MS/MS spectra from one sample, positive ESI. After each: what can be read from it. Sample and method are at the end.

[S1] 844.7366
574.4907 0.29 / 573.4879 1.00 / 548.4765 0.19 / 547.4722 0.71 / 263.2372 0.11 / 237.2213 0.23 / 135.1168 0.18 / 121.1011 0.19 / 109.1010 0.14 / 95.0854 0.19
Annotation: Lipid: TG 50:4 (C53H94O6, [M+NH4]+). It comes off at 26.6 min.
Peak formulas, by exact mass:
95.0854 C7H11+
109.1010 C8H13+
121.1011 C9H13+
135.1168 C10H15+
237.2213 C16H29O+
263.2372 C18H31O+
547.4722 C35H63O4+
573.4879 C37H65O4+

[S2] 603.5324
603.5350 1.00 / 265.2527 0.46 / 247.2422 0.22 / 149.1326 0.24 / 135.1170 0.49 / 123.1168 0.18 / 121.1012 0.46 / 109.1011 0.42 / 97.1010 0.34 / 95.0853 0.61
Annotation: Ion formula C39H71O4+; adduct and structure open. Class: Glycerolipids. Estimated probability 1.00. It comes off at 28.1 min.
Peak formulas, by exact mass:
95.0853 C7H11+
97.1010 C7H13+
109.1011 C8H13+
121.1012 C9H13+
123.1168 C9H15+
135.1170 C10H15+
149.1326 C11H17+
247.2422 C18H31+
265.2527 C18H33O+
603.5350 C39H71O4+ (precursor)

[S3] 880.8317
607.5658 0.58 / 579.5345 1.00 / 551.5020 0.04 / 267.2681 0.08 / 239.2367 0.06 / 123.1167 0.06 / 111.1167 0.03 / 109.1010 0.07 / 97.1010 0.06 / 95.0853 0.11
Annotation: Lipid: TG 52:0 (C55H106O6, [M+NH4]+). It comes off at 29.2 min.
Peak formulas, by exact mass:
95.0853 C7H11+
97.1010 C7H13+
109.1010 C8H13+
123.1167 C9H15+
239.2367 C16H31O+
267.2681 C18H35O+
551.5020 C35H67O4+
579.5345 C37H71O4+
607.5658 C39H75O4+

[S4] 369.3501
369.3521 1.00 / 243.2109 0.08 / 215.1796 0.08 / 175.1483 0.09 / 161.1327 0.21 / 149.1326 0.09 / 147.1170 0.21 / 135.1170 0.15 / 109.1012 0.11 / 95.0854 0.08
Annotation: Ion formula C27H45+; adduct and structure open. Estimated probability 1.00. It comes off at 28.2 min.
Peak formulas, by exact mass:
95.0854 C7H11+
109.1012 C8H13+
135.1170 C10H15+
147.1170 C11H15+
149.1326 C11H17+
161.1327 C12H17+
175.1483 C13H19+
215.1796 C16H23+
243.2109 C18H27+
369.3521 C27H45+ (precursor)

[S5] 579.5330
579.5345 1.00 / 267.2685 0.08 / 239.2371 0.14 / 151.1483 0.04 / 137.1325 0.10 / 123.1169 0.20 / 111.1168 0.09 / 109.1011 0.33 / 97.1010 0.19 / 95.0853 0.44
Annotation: Ion formula C37H71O4+; adduct and structure open. Class: Glycerolipids. Estimated probability 1.00. It comes off at 28.6 min.
Peak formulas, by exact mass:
95.0853 C7H11+
97.1010 C7H13+
109.1011 C8H13+
111.1168 C8H15+
123.1169 C9H15+
137.1325 C10H17+
151.1483 C11H19+
239.2371 C16H31O+
267.2685 C18H35O+
579.5345 C37H71O4+ (precursor)

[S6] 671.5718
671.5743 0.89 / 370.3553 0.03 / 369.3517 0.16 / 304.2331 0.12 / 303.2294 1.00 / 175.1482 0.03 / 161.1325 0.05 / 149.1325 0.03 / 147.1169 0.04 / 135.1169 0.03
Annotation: C45H76O2, [M+Na]+: CE 18:2 or an isomer (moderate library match). Compound class: cholesteryl ester. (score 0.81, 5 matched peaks). It comes off at 28.3 min.
Peak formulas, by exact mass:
161.1325 C12H17+
303.2294 C18H32NaO2+
369.3517 C27H45+
671.5743 C45H76NaO2+ (precursor)

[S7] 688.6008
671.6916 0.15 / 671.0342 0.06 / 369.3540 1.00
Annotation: Lipid: CE 20:5 (C47H74O2, [M+NH4]+). The chain is known only by its carbons and double bonds. It comes off at 27.6 min.

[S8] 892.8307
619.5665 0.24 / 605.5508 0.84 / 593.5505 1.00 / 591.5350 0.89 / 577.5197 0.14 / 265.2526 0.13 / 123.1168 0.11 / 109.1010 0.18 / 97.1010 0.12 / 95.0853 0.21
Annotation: [M+NH4]+ of TG 53:1, C56H106O6 (rule-based lipid annotation). It comes off at 28.8 min.
Peak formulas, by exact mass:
95.0853 C7H11+
97.1010 C7H13+
109.1010 C8H13+
123.1168 C9H15+
265.2526 C18H33O+
577.5197 C37H69O4+
591.5350 C38H71O4+
593.5505 C38H73O4+
605.5508 C39H73O4+
619.5665 C40H75O4+

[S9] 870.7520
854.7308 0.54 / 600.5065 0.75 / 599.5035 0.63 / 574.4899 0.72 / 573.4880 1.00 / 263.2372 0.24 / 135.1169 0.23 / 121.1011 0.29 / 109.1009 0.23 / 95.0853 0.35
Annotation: triacylglycerol; TG 52:5; C55H96O6; [M+NH4]+. Only the total of carbons and double bonds is known. It comes off at 26.6 min.
Peak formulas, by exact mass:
95.0853 C7H11+
109.1009 C8H13+
121.1011 C9H13+
135.1169 C10H15+
263.2372 C18H31O+
573.4880 C37H65O4+
599.5035 C39H67O4+

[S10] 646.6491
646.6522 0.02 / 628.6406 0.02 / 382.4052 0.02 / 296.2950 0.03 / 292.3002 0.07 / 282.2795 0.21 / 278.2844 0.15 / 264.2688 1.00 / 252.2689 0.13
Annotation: [M+H-H2O]+ of Cer 18:1;O2/25:0, C43H85NO3 (rule-based lipid annotation). Double-bond positions are not determined. It comes off at 25.6 min.
Peak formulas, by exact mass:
252.2689 C17H34N+
264.2688 C18H34N+
278.2844 C19H36N+
282.2795 C18H36NO+
292.3002 C20H38N+
646.6522 C43H84NO2+ (precursor)

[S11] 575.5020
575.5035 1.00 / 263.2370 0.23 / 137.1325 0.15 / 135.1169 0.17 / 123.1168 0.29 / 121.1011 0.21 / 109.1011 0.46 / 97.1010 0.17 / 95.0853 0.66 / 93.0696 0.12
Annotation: Ion formula C37H67O4+; adduct and structure open. Class: Glycerolipids. Estimated probability 0.99. It comes off at 27.2 min.
Peak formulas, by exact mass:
93.0696 C7H9+
95.0853 C7H11+
97.1010 C7H13+
109.1011 C8H13+
121.1011 C9H13+
123.1168 C9H15+
135.1169 C10H15+
137.1325 C10H17+
263.2370 C18H31O+
575.5035 C37H67O4+ (precursor)

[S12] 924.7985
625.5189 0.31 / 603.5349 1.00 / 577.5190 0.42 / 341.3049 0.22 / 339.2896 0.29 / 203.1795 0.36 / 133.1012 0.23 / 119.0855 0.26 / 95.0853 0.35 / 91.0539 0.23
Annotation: Lipid: TG 56:6 (C59H102O6, [M+NH4]+). Only the total of carbons and double bonds is known. It comes off at 27.6 min.
Peak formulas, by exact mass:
91.0539 C7H7+
95.0853 C7H11+
119.0855 C9H11+
133.1012 C10H13+
203.1795 C15H23+
339.2896 C21H39O3+
341.3049 C21H41O3+
577.5190 C37H69O4+
603.5349 C39H71O4+
625.5189 C41H69O4+

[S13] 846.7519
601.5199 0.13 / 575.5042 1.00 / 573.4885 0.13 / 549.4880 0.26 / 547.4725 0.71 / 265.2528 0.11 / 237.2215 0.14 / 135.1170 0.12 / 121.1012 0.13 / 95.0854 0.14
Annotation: triacylglycerol; TG 50:3; C53H96O6; [M+NH4]+. Sum composition; the individual chains are not resolved. It comes off at 27.1 min.
Peak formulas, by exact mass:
95.0854 C7H11+
121.1012 C9H13+
135.1170 C10H15+
237.2215 C16H29O+
265.2528 C18H33O+
547.4725 C35H63O4+
549.4880 C35H65O4+
573.4885 C37H65O4+
575.5042 C37H67O4+
601.5199 C39H69O4+

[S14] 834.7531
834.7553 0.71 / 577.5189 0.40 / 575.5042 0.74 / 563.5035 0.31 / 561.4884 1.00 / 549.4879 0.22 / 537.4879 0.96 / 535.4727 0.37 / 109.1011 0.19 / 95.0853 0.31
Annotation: Level 3: TG 49:2 | C52H96O6 | [M+NH4]+. Only the total of carbons and double bonds is known. It comes off at 27.5 min.
Peak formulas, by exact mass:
95.0853 C7H11+
109.1011 C8H13+
535.4727 C34H63O4+
537.4879 C34H65O4+
549.4879 C35H65O4+
561.4884 C36H65O4+
563.5035 C36H67O4+
575.5042 C37H67O4+
577.5189 C37H69O4+
834.7553 C52H100NO6+ (precursor)

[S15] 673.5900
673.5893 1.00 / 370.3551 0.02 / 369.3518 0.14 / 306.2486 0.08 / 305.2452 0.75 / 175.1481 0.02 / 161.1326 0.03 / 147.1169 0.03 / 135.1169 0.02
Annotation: Likely formula C45H78O2 ([M+Na]+, ion C45H78NaO2+). Estimated probability 0.96. It comes off at 28.9 min.
Peak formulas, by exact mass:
161.1326 C12H17+
305.2452 C18H34NaO2+
369.3518 C27H45+
673.5893 C45H78NaO2+ (precursor)

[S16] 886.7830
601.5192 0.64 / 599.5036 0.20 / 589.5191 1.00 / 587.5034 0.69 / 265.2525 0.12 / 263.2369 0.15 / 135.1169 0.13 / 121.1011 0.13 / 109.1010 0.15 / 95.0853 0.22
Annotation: Lipid: TG 53:4 (C56H100O6, [M+NH4]+). It comes off at 27.4 min.
Peak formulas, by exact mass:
95.0853 C7H11+
109.1010 C8H13+
121.1011 C9H13+
135.1169 C10H15+
263.2369 C18H31O+
265.2525 C18H33O+
587.5034 C38H67O4+
589.5191 C38H69O4+
599.5036 C39H67O4+
601.5192 C39H69O4+

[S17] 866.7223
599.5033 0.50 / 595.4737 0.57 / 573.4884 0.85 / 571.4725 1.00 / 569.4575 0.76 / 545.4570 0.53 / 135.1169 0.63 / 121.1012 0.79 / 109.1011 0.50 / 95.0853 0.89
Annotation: triacylglycerol; TG 52:7; C55H92O6; [M+NH4]+. Only the total of carbons and double bonds is known. It comes off at 26.0 min.
Peak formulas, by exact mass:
95.0853 C7H11+
109.1011 C8H13+
121.1012 C9H13+
135.1169 C10H15+
545.4570 C35H61O4+
569.4575 C37H61O4+
571.4725 C37H63O4+
573.4884 C37H65O4+
595.4737 C39H63O4+
599.5033 C39H67O4+

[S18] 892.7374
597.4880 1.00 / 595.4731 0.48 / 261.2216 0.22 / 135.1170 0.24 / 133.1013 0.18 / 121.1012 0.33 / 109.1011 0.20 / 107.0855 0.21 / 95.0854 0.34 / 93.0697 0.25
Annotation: Level 3: TG 54:8 | C57H94O6 | [M+NH4]+. Only the total of carbons and double bonds is known. It comes off at 25.9 min.
Peak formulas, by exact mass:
93.0697 C7H9+
95.0854 C7H11+
107.0855 C8H11+
109.1011 C8H13+
121.1012 C9H13+
133.1013 C10H13+
135.1170 C10H15+
261.2216 C18H29O+
595.4731 C39H63O4+
597.4880 C39H65O4+

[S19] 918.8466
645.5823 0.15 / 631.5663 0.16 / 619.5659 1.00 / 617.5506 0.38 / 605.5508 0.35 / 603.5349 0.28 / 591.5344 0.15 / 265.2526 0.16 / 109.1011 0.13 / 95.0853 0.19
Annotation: triacylglycerol; TG 55:2; C58H108O6; [M+NH4]+. Only the total of carbons and double bonds is known. It comes off at 28.9 min.
Peak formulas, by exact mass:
95.0853 C7H11+
109.1011 C8H13+
265.2526 C18H33O+
591.5344 C38H71O4+
603.5349 C39H71O4+
605.5508 C39H73O4+
617.5506 C40H73O4+
619.5659 C40H75O4+
631.5663 C41H75O4+
645.5823 C42H77O4+

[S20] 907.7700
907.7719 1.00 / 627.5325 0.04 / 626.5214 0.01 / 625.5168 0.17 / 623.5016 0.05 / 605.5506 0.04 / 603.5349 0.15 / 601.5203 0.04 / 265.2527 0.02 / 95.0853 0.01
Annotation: Likely formula C57H104O6 ([M+Na]+, ion C57H104NaO6+). Estimated probability 0.98. It comes off at 28.1 min.
Peak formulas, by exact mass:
95.0853 C7H11+
265.2527 C18H33O+
601.5203 C39H69O4+
603.5349 C39H71O4+
605.5506 C39H73O4+
623.5016 C39H68NaO4+
907.7719 C57H104NaO6+ (precursor)

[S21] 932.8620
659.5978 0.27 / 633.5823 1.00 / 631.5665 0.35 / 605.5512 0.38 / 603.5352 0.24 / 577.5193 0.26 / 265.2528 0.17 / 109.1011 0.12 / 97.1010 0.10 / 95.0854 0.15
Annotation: triacylglycerol; TG 56:2; C59H110O6; [M+NH4]+. Sum composition; the individual chains are not resolved. It comes off at 29.1 min.
Peak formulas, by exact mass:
95.0854 C7H11+
97.1010 C7H13+
109.1011 C8H13+
265.2528 C18H33O+
577.5193 C37H69O4+
603.5352 C39H71O4+
605.5512 C39H73O4+
631.5665 C41H75O4+
633.5823 C41H77O4+
659.5978 C43H79O4+

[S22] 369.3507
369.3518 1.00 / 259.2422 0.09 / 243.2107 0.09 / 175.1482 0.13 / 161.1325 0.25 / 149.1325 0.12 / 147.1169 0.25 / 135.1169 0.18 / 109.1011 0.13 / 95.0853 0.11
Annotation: Ion formula C27H45+; adduct and structure open. Class: Steroids and steroid derivatives. Estimated probability 1.00. It comes off at 25.7 min.
Peak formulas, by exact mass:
95.0853 C7H11+
109.1011 C8H13+
135.1169 C10H15+
147.1169 C11H15+
149.1325 C11H17+
161.1325 C12H17+
175.1482 C13H19+
243.2107 C18H27+
259.2422 C19H31+
369.3518 C27H45+ (precursor)

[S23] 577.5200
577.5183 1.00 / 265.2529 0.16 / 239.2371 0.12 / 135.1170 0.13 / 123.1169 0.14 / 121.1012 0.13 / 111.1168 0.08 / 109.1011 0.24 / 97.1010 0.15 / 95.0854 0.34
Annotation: Ion formula C37H69O4+; adduct and structure open. Estimated probability 1.00. It comes off at 27.6 min.
Peak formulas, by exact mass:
95.0854 C7H11+
97.1010 C7H13+
109.1011 C8H13+
111.1168 C8H15+
121.1012 C9H13+
123.1169 C9H15+
135.1170 C10H15+
239.2371 C16H31O+
265.2529 C18H33O+
577.5183 C37H69O4+ (precursor)

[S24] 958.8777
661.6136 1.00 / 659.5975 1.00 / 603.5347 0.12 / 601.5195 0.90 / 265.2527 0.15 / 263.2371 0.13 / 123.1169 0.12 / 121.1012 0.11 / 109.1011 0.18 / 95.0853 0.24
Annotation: triacylglycerol; TG 58:3; C61H112O6; [M+NH4]+. Sum composition; the individual chains are not resolved. It comes off at 29.2 min.
Peak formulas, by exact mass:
95.0853 C7H11+
109.1011 C8H13+
121.1012 C9H13+
123.1169 C9H15+
263.2371 C18H31O+
265.2527 C18H33O+
601.5195 C39H69O4+
603.5347 C39H71O4+
659.5975 C43H79O4+
661.6136 C43H81O4+

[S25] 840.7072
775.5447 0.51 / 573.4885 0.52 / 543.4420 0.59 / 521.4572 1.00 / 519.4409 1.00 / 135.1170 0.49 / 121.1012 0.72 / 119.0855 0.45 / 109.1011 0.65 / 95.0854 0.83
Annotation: Lipid: TG 50:6 (C53H90O6, [M+NH4]+). Only the total of carbons and double bonds is known. It comes off at 26.0 min.
Peak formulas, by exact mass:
95.0854 C7H11+
109.1011 C8H13+
119.0855 C9H11+
121.1012 C9H13+
135.1170 C10H15+
519.4409 C33H59O4+
521.4572 C33H61O4+
543.4420 C35H59O4+
573.4885 C37H65O4+

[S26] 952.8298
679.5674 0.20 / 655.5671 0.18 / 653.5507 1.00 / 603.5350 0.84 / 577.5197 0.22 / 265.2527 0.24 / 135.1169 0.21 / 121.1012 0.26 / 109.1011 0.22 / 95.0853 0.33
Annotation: triacylglycerol; TG 58:6; C61H106O6; [M+NH4]+. Sum composition; the individual chains are not resolved. It comes off at 27.9 min.
Peak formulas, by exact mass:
95.0853 C7H11+
109.1011 C8H13+
121.1012 C9H13+
135.1169 C10H15+
265.2527 C18H33O+
577.5197 C37H69O4+
603.5350 C39H71O4+
653.5507 C43H73O4+
655.5671 C43H75O4+
679.5674 C45H75O4+

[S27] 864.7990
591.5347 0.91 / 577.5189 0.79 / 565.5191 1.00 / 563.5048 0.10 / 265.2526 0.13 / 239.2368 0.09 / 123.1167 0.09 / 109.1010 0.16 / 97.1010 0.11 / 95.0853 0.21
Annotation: triacylglycerol; TG 51:1; C54H102O6; [M+NH4]+. Only the total of carbons and double bonds is known. It comes off at 28.2 min.
Peak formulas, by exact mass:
95.0853 C7H11+
97.1010 C7H13+
109.1010 C8H13+
123.1167 C9H15+
239.2368 C16H31O+
265.2526 C18H33O+
563.5048 C36H67O4+
565.5191 C36H69O4+
577.5189 C37H69O4+
591.5347 C38H71O4+

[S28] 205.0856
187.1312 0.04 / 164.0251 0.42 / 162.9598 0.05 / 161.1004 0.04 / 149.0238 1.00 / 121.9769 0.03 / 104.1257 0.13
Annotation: Ion formula probably C12H13O3+. Estimated probability 0.90. It comes off at 26.0 min.
Peak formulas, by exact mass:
149.0238 C8H5O3+ loss of C4H8

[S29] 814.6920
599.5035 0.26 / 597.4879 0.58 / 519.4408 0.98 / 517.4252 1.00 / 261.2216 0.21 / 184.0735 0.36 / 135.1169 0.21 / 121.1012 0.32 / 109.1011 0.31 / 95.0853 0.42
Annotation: Level 3: TG 48:5 | C51H88O6 | [M+NH4]+. Only the total of carbons and double bonds is known. It comes off at 25.6 min.
Peak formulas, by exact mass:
95.0853 C7H11+
109.1011 C8H13+
121.1012 C9H13+
135.1169 C10H15+
261.2216 C18H29O+
517.4252 C33H57O4+
519.4408 C33H59O4+
597.4879 C39H65O4+
599.5035 C39H67O4+

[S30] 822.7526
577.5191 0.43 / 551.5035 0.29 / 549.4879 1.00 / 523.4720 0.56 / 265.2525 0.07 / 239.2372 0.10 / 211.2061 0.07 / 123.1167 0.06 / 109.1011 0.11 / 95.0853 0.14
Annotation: Level 3: TG 48:1 | C51H96O6 | [M+NH4]+. It comes off at 27.7 min.
Peak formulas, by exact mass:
95.0853 C7H11+
109.1011 C8H13+
123.1167 C9H15+
211.2061 C14H27O+
239.2372 C16H31O+
265.2525 C18H33O+
523.4720 C33H63O4+
549.4879 C35H65O4+
551.5035 C35H67O4+
577.5191 C37H69O4+

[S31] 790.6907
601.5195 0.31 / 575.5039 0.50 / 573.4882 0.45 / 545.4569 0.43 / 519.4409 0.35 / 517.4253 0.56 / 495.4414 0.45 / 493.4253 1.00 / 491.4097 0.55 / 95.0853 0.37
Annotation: Lipid: TG 46:3 (C49H88O6, [M+NH4]+). It comes off at 26.1 min.
Peak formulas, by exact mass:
95.0853 C7H11+
491.4097 C31H55O4+
493.4253 C31H57O4+
495.4414 C31H59O4+
517.4253 C33H57O4+
519.4409 C33H59O4+
545.4569 C35H61O4+
573.4882 C37H65O4+
575.5039 C37H67O4+
601.5195 C39H69O4+

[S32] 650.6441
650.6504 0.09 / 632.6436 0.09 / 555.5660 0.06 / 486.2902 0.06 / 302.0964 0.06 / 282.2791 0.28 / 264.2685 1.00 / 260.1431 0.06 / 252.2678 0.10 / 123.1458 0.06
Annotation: Head-group and chain ions give ceramide: Cer 18:1;O2/24:0, C42H83NO3, [M+H]+. Double-bond positions are not determined. It comes off at 25.2 min.
Peak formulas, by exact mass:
252.2678 C17H34N+
264.2685 C18H34N+
282.2791 C18H36NO+
650.6504 C42H84NO3+ (precursor)

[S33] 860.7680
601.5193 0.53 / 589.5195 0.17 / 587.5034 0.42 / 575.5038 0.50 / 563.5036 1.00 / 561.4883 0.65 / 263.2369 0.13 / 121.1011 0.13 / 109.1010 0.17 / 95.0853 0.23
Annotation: Level 3: TG 51:3 | C54H98O6 | [M+NH4]+. Sum composition; the individual chains are not resolved. It comes off at 27.4 min.
Peak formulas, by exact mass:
95.0853 C7H11+
109.1010 C8H13+
121.1011 C9H13+
263.2369 C18H31O+
561.4883 C36H65O4+
563.5036 C36H67O4+
575.5038 C37H67O4+
587.5034 C38H67O4+
589.5195 C38H69O4+
601.5193 C39H69O4+

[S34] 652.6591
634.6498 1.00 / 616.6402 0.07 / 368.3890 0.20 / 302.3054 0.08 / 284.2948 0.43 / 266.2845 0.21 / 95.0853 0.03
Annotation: [M+H]+ of Cer 42:0;O2, C42H85NO3; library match, given at the level the spectrum supports. Only the total of carbons and double bonds is known. (ceramide). It comes off at 25.5 min.
Peak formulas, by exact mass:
95.0853 C7H11+
266.2845 C18H36N+
284.2948 C18H38NO+
302.3054 C18H40NO2+
368.3890 C24H50NO+
616.6402 C42H82NO+ loss of 2 H2O
634.6498 C42H84NO2+ loss of H2O

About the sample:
Mass spectrometer: LTQ Velos ETD
Study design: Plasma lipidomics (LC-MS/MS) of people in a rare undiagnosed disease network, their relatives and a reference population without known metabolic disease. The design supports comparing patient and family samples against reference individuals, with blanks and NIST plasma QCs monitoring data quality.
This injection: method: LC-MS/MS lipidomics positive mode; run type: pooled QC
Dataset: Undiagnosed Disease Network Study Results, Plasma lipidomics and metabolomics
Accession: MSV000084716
